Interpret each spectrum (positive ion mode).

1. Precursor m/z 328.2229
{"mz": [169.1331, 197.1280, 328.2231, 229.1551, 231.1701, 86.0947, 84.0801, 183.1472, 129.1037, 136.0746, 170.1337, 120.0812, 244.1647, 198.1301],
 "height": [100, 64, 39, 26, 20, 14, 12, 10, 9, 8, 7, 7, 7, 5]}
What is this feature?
Likely formula C16H29N3O4 ([M+H]+, ion C16H30N3O4+). (p = 0.96). Retention 138 s.

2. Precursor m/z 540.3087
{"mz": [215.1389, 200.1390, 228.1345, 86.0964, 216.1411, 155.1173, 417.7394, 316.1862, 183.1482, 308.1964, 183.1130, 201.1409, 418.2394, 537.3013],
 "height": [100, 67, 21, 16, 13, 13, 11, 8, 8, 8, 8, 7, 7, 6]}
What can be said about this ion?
No confident match or formula. Retention 156 s.

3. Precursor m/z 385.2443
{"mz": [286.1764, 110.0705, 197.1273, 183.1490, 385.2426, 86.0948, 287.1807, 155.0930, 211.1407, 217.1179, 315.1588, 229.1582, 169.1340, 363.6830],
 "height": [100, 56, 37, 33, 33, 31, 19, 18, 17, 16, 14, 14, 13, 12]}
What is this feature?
Likely formula C18H32N4O5 ([M+H]+, ion C18H33N4O5+). Class: Polypeptides. (p = 0.93). Retention 123 s.
Candidates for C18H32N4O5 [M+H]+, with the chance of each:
CC(C)CC(NC(=O)C1CCCN1C(=O)C(N)C(C)C)C(=O)NCC(=O)O (in silico) 15%
CCC(C)C(NC(=O)C1CCCN1C(=O)C(N)C(C)C)C(=O)NCC(=O)O (in silico) 4%
not listed 81%

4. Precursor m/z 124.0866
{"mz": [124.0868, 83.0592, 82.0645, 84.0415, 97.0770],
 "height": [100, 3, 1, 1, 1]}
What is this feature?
Composition C6H10N3+; not identified further. (p = 1.00). Retention 580 s.

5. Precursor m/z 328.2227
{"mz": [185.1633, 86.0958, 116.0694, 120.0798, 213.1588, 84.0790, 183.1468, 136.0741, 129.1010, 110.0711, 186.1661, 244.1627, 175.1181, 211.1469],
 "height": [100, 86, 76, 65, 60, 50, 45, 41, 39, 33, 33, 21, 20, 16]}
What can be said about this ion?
Likely formula C16H29N3O4 ([M+H]+, ion C16H30N3O4+). (p = 0.94). Retention 127 s.
Candidates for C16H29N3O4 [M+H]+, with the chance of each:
Val-Leu-Pro, CC(C)CC(NC(=O)C(N)C(C)C)C(=O)N1CCCC1C(=O)O 4%
Leu-Val-Pro, CC(C)CC(N)C(=O)NC(C(=O)N1CCCC1C(=O)O)C(C)C 4%
Val-Ile-Pro, CCC(C)C(NC(=O)C(N)C(C)C)C(=O)N1CCCC1C(=O)O 3%
Ile-Val-Pro, CCC(C)C(N)C(=O)NC(C(=O)N1CCCC1C(=O)O)C(C)C 3%
not listed 86%

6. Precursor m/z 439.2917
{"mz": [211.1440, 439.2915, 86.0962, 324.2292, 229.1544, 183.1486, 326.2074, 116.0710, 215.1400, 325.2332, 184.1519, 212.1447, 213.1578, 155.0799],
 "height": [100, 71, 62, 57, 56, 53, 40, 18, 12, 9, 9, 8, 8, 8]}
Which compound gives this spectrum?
Likely formula C22H38N4O5 ([M+H]+, ion C22H39N4O5+). Class: Polypeptides. (p = 0.95). Retention 156 s.

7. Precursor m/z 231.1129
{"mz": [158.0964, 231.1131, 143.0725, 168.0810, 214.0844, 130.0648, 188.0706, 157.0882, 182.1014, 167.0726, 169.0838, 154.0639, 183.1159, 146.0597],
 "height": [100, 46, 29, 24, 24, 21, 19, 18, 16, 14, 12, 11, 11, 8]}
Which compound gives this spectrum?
[M+H]+ of C13H14N2O2. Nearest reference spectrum Tetrahydroharman-3-carboxylic acid, CC1NC(C(=O)O)Cc2c1[nH]c1ccccc21; the fit is partial, so an isomer is as likely. Class: Alkaloids and derivatives > Harmala alkaloids. Retention 131 s.

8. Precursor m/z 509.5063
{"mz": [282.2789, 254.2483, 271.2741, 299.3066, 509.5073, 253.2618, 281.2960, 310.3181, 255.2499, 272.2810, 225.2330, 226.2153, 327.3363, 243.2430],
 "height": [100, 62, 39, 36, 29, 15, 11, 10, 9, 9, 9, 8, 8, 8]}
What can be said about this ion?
Likely formula C32H64N2O2 ([M+H]+, ion C32H65N2O2+). Class: Fatty Acyls. (p = 0.92). Retention 559 s.
Candidates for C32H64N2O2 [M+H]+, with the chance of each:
N-[2-(tetradecanoylamino)ethyl]hexadecanamide, CCCCCCCCCCCCCCCC(=O)NCCNC(=O)CCCCCCCCCCCCC 50%
not listed 50%

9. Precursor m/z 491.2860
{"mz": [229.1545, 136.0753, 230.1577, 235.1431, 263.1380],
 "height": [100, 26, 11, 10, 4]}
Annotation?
Composition C25H39N4O6+; not identified further. Class: Carboxylic acids and derivatives. (p = 0.99). Retention 150 s.

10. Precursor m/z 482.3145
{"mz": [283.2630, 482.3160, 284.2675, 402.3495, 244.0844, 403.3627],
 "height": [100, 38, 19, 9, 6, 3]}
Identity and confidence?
No confident match or formula. Retention 312 s.

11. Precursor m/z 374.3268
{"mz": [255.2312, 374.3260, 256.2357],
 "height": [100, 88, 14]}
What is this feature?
Composition C21H44NO4+; not identified further. (p = 0.95). Retention 250 s.

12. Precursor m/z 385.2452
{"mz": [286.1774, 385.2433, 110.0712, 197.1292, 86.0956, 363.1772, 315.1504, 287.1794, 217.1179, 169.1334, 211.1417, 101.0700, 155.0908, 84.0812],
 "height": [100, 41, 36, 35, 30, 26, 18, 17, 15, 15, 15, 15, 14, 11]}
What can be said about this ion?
Likely formula C18H32N4O5 ([M+H]+, ion C18H33N4O5+). Class: Polypeptides. (p = 0.91). Retention 122 s.
Candidates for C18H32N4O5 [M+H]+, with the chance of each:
CC(C)CC(NC(=O)C1CCCN1C(=O)C(N)C(C)C)C(=O)NCC(=O)O (in silico) 15%
CCC(C)C(NC(=O)C1CCCN1C(=O)C(N)C(C)C)C(=O)NCC(=O)O (in silico) 4%
not listed 81%

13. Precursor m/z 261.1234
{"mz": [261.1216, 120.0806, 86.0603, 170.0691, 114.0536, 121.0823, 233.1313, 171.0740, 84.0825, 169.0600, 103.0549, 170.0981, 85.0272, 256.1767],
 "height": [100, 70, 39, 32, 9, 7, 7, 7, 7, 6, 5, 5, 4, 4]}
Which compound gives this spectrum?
Composition C14H17N2O3+; not identified further. Class: Carboxylic acids and derivatives. (p = 1.00). Retention 141 s.

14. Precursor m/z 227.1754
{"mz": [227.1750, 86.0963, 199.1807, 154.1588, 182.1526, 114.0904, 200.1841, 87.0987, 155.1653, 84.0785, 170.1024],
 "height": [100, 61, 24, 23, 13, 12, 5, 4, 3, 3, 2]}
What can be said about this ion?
Composition C12H23N2O2+; not identified further. Class: Carboxylic acids and derivatives. (p = 1.00). Retention 168 s.

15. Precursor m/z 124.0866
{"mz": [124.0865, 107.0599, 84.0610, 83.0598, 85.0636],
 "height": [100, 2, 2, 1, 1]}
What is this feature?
Composition C6H10N3+; not identified further. (p = 1.00). Retention 551 s.

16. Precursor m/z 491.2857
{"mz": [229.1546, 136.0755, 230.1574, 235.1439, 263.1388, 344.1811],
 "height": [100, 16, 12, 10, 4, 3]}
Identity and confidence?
Likely formula C25H38N4O6 ([M+H]+, ion C25H39N4O6+). Class: Carboxylic acids and derivatives. (p = 0.98). Retention 151 s.
Candidates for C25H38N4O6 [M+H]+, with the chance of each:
tyrosyl-l-valyl-l-prolyl-l-leucine, CC(C)CC(NC(=O)C1CCCN1C(=O)C(NC(=O)C(N)Cc1ccc(O)cc1)C(C)C)C(=O)O 46%
CCC(C)C(NC(=O)C1CCCN1C(=O)C(NC(=O)C(N)Cc1ccc(O)cc1)C(C)C)C(=O)O (in silico) 9%
not listed 45%

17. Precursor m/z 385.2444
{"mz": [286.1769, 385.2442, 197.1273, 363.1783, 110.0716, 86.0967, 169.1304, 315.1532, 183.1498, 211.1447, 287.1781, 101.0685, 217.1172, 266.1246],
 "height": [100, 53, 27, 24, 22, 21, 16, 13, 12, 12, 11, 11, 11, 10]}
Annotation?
Likely formula C18H32N4O5 ([M+H]+, ion C18H33N4O5+). Class: Polypeptides. (p = 0.98). Retention 123 s.

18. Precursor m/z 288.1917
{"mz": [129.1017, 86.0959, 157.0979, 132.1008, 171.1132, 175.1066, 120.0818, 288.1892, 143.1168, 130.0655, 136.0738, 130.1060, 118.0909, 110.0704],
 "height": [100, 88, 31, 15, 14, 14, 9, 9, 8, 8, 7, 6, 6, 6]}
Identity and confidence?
Likely formula C13H25N3O4 ([M+H]+, ion C13H26N3O4+). (p = 0.96). Retention 122 s.
Candidates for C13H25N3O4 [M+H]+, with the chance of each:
Gly-Val-Leu, CC(C)CC(NC(=O)C(NC(=O)CN)C(C)C)C(=O)O 10%
Gly-Leu-Val, CC(C)CC(NC(=O)CN)C(=O)NC(C(=O)O)C(C)C 8%
Leu-Gly-Val, CC(C)CC(N)C(=O)NCC(=O)NC(C(=O)O)C(C)C 7%
Gly-Ile-Val, CCC(C)C(NC(=O)CN)C(=O)NC(C(=O)O)C(C)C 6%
Gly-Val-Ile, CCC(C)C(NC(=O)C(NC(=O)CN)C(C)C)C(=O)O 5%
not listed 64%

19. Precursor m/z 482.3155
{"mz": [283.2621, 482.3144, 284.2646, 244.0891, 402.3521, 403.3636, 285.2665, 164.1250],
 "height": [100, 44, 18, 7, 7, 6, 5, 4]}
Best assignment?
Not annotated. Retention 311 s.

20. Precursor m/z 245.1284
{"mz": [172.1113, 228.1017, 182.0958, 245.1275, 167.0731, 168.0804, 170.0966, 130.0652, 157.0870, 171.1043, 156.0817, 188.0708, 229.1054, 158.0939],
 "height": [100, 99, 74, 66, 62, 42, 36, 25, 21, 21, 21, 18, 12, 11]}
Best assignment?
Composition C14H17N2O2+; not identified further. (p = 1.00). Retention 139 s.

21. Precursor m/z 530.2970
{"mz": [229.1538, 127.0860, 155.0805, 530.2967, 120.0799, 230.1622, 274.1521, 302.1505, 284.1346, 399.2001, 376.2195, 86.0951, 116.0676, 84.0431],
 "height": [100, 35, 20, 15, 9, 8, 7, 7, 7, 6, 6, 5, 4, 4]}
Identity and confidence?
Likely formula C27H39N5O6 ([M+H]+, ion C27H40N5O6+). Class: Polypeptides. (p = 0.95). Retention 166 s.
Candidates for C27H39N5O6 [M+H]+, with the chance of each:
CCC(C)C(NC(=O)C1CCCN1C(=O)C(Cc1ccccc1)NC(=O)C1CCCN1C(=O)CN)C(=O)O 49%
CC(C)CC(NC(=O)C1CCCN1C(=O)C(Cc1ccccc1)NC(=O)C1CCCN1C(=O)CN)C(=O)O 21%
not listed 30%

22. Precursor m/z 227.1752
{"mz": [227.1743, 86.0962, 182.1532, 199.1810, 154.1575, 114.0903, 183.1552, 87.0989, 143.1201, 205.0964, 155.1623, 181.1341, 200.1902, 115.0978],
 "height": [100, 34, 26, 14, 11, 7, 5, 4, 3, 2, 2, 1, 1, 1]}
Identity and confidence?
Likely formula C12H22N2O2 ([M+H]+, ion C12H23N2O2+). Class: Carboxylic acids and derivatives. (p = 0.95). Retention 170 s.
Candidates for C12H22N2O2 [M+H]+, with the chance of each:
Cyclo(L-leucyl-leucyl), CC(C)CC1NC(=O)C(CC(C)C)NC1=O 51%
Cyclo-(Leu-Ile), CCC(C)C1N=C(O)C(CC(C)C)N=C1O 4%
not listed 45%

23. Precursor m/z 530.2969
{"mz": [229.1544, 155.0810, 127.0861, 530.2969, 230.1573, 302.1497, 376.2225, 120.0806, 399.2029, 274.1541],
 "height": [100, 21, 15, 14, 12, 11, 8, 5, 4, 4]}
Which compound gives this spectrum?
Likely formula C27H39N5O6 ([M+H]+, ion C27H40N5O6+). Class: Polypeptides. (p = 0.98). Retention 161 s.
Candidates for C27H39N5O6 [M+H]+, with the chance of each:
CCC(C)C(NC(=O)C1CCCN1C(=O)C(Cc1ccccc1)NC(=O)C1CCCN1C(=O)CN)C(=O)O 49%
CC(C)CC(NC(=O)C1CCCN1C(=O)C(Cc1ccccc1)NC(=O)C1CCCN1C(=O)CN)C(=O)O 21%
not listed 30%

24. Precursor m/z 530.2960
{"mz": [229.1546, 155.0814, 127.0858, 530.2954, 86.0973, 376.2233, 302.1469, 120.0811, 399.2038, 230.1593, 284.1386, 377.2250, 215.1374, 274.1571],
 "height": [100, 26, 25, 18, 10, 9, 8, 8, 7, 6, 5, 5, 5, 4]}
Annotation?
Likely formula C27H39N5O6 ([M+H]+, ion C27H40N5O6+). Class: Polypeptides. (p = 0.95). Retention 171 s.
Candidates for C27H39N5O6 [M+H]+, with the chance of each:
CCC(C)C(NC(=O)C1CCCN1C(=O)C(Cc1ccccc1)NC(=O)C1CCCN1C(=O)CN)C(=O)O 49%
CC(C)CC(NC(=O)C1CCCN1C(=O)C(Cc1ccccc1)NC(=O)C1CCCN1C(=O)CN)C(=O)O 21%
not listed 30%

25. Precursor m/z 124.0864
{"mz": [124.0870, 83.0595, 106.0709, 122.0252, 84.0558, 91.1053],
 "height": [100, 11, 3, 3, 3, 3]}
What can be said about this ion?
Composition C6H10N3+; not identified further. (p = 0.99). Retention 476 s.

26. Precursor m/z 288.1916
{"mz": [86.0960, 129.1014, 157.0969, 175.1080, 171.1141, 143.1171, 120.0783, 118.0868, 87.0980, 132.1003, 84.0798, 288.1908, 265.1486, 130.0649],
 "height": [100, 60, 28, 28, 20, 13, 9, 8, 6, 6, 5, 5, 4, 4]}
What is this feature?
Likely formula C13H25N3O4 ([M+H]+, ion C13H26N3O4+). (p = 0.98). Retention 123 s.
Candidates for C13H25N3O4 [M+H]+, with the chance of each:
Gly-Val-Leu, CC(C)CC(NC(=O)C(NC(=O)CN)C(C)C)C(=O)O 10%
Gly-Leu-Val, CC(C)CC(NC(=O)CN)C(=O)NC(C(=O)O)C(C)C 8%
Leu-Gly-Val, CC(C)CC(N)C(=O)NCC(=O)NC(C(=O)O)C(C)C 7%
Gly-Ile-Val, CCC(C)C(NC(=O)CN)C(=O)NC(C(=O)O)C(C)C 6%
Gly-Val-Ile, CCC(C)C(NC(=O)C(NC(=O)CN)C(C)C)C(=O)O 5%
not listed 64%

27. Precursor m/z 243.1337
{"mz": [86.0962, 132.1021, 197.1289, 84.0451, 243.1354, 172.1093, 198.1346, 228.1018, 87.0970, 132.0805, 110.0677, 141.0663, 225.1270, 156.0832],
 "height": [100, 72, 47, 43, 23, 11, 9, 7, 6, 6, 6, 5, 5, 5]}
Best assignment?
Composition C11H19N2O4+; not identified further. Class: Carboxylic acids and derivatives. (p = 1.00). Retention 137 s.

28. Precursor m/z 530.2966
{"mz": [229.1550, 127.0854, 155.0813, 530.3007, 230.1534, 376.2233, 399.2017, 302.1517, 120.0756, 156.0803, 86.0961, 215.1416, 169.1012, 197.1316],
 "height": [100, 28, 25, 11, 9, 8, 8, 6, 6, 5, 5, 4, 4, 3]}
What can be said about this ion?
Likely formula C27H39N5O6 ([M+H]+, ion C27H40N5O6+). Class: Polypeptides. (p = 0.94). Retention 171 s.
Candidates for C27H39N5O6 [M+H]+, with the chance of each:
CCC(C)C(NC(=O)C1CCCN1C(=O)C(Cc1ccccc1)NC(=O)C1CCCN1C(=O)CN)C(=O)O 49%
CC(C)CC(NC(=O)C1CCCN1C(=O)C(Cc1ccccc1)NC(=O)C1CCCN1C(=O)CN)C(=O)O 21%
not listed 30%

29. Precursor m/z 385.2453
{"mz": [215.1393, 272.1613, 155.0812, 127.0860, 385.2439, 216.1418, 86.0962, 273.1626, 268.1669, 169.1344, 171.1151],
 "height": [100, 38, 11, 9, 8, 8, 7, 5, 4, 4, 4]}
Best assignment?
Likely formula C18H32N4O5 ([M+H]+, ion C18H33N4O5+). Class: Polypeptides. (p = 0.99). Retention 141 s.
Candidates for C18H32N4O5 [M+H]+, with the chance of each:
CCC(C)C(N)C(=O)NCC(=O)N1CCCC1C(=O)NC(C(=O)O)C(C)C (in silico) 11%
CC(C)CC(N)C(=O)NCC(=O)N1CCCC1C(=O)NC(C(=O)O)C(C)C (in silico) 11%
not listed 78%

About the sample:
Organism listed for the study: Homo sapiens
Instrument: maXis
Extract: SPE, 100% methanol elution
Material: culture supernatant
Method: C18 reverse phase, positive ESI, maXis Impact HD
Strain: Lactobacillus iners LEAF 3008A-a
Medium: reinforced clostridial medium
Setting: aerobic
Dataset: HMP cultures full set
